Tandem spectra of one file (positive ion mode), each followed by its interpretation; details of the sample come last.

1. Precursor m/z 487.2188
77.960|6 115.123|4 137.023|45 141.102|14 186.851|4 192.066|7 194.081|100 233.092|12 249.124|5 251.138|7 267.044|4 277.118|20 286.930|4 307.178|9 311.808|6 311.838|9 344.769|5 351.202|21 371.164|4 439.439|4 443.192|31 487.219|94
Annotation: Peaks explained: 443.192 C22H27N4O6+, 351.202 C17H27N4O4+, 194.081 C10H12NO3+, 137.023 C7H5O3+. C24H31N4O7+; most likely C24H30N4O7 as [M+H]+. No structure assigned. Class: Benzene and substituted derivatives. Confidence 0.95. tR 6.9 min.
Ranked candidates: CC1OC(c2cccc(O)c2O)=NC1C(=O)NCCCNCCCNC(=O)c1cccc(O)c1O as [M+H]+ (in silico) 0.19 | CC(O)C(NC(=O)c1cccc(O)c1O)C(=O)NCCCNCCCNC(=O)c1cccc(O)c1O as [M+H-H2O]+ 0.06 | none of these 0.75

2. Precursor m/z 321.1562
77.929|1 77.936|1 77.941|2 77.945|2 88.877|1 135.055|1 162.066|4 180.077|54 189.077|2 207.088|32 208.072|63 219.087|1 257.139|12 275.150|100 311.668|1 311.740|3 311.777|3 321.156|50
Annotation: Fragment formulas: 275.150 C14H19N4O2+, 208.072 C9H10N3O3+. C15H21N4O4+; most likely C15H20N4O4 as [M+H]+. No structure assigned. Class: Carboxylic acids and derivatives. Confidence 0.89. tR 6.1 min.
Ranked candidates for C15H20N4O4 [M+H]+: CCC(C)C(NC(=O)c1cc(=O)c2c(C)nn(C)c2[nH]1)C(=O)O (in silico) 0.10 | CCC(C)C(NC(=O)c1cc(C)nc2c1c(=O)[nH]n2C)C(=O)O (in silico) 0.05 | none of these 0.85

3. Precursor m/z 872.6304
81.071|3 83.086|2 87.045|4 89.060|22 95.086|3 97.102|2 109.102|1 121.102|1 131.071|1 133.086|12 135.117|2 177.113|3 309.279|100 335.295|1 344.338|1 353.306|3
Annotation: C44H90NO15+; most likely C44H86O15 as [M+NH4]+. No structure assigned. Confidence 0.93. tR 8.8 min.
Ranked candidates for C44H86O15 [M+NH4]+: CCCCCCCCC=CCCCCCCCC(=O)OCCOCCOCCOCCOCCOCCOCCOCCOCCOCCOCCOCCOCCO (in silico) 0.20 | none of these 0.80

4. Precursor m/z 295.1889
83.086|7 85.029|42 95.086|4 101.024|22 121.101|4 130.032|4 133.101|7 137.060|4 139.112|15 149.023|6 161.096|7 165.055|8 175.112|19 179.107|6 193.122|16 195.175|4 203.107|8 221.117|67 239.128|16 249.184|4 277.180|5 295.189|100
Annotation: [M+H]+ of C17H26O4. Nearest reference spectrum 6-Gingerol, CCCCCC(O)CC(=O)CCc1ccc(O)c(OC)c1; the fit is partial, so an isomer is as likely. (Benzenoids / Phenols). tR 7.6 min.

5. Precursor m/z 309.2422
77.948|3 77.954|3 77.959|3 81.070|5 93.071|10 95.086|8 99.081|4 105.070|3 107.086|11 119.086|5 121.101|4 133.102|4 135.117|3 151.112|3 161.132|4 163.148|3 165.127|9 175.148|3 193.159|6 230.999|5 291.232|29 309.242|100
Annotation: Ion formula C19H33O3+; adduct and structure open. Confidence 1.00. tR 7.8 min.

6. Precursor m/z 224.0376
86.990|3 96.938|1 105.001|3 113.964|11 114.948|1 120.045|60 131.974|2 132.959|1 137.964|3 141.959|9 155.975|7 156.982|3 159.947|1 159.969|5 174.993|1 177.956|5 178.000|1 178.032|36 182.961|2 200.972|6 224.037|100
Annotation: Fragment formulas: 178.032 C9H8NOS+, 120.045 C7H6NO+, 113.964 C3NO2S+. Best structure, with high confidence: Dihydroaeruginoic acid, O=C(O)C1CSC(c2ccccc2O)=N1 (C10H9NO3S, [M+H]+). Class: Carboxylic acids and derivatives. Confidence 0.93. tR 6.7 min.
Ranked candidates for C10H9NO3S [M+H]+: Dihydroaeruginoic acid, O=C(O)C1CSC(c2ccccc2O)=N1 0.93 | none of these 0.07

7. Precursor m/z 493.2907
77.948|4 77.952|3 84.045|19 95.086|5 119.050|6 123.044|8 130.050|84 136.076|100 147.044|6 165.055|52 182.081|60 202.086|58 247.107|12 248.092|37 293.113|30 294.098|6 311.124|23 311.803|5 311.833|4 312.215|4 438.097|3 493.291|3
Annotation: C26H41N2O7+; most likely C26H40N2O7 as [M+H]+. No structure assigned. Class: Carboxylic acids and derivatives. Confidence 1.00. tR 7.5 min.
Ranked candidates for C26H40N2O7 [M+H]+: CCCCCCCCCCCC(=O)NC(CCC(=O)NC(Cc1ccc(O)cc1)C(=O)O)C(=O)O (in silico) 0.22 | none of these 0.78

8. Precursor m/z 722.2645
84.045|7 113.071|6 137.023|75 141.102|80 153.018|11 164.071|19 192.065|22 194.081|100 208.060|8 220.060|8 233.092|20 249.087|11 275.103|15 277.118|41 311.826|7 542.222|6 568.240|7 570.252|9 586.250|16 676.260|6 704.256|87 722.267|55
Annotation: Formula only (level 4): C26H47N3O18S, [M+H]+. tR 7.3 min.

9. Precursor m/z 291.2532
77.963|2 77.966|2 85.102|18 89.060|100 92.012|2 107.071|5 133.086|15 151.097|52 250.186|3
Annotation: C16H35O4+; most likely C16H34O4 as [M+H]+. No structure assigned. Class: Organooxygen compounds. Confidence 0.99. tR 8.0 min.
Ranked candidates for C16H34O4 [M+H]+: 2-[2-(2-decoxyethoxy)ethoxy]ethanol, CCCCCCCCCCOCCOCCOCCO 0.30 | 2-[2-[2-(8-methylnonoxy)ethoxy]ethoxy]ethanol, CC(C)CCCCCCCOCCOCCOCCO 0.16 | 2-[2-[2-(7-methylnonoxy)ethoxy]ethoxy]ethanol, CCC(C)CCCCCCOCCOCCOCCO 0.06 | 2-[2-[2-(3-methylnonoxy)ethoxy]ethoxy]ethanol, CCCCCCC(C)CCOCCOCCOCCO 0.06 | none of these 0.42

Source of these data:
Mass spectrometer: Q Exactive
Sample: ph: 2; run type: standard; material: siderophore standard mixture; dose: 1 uM iron
Project: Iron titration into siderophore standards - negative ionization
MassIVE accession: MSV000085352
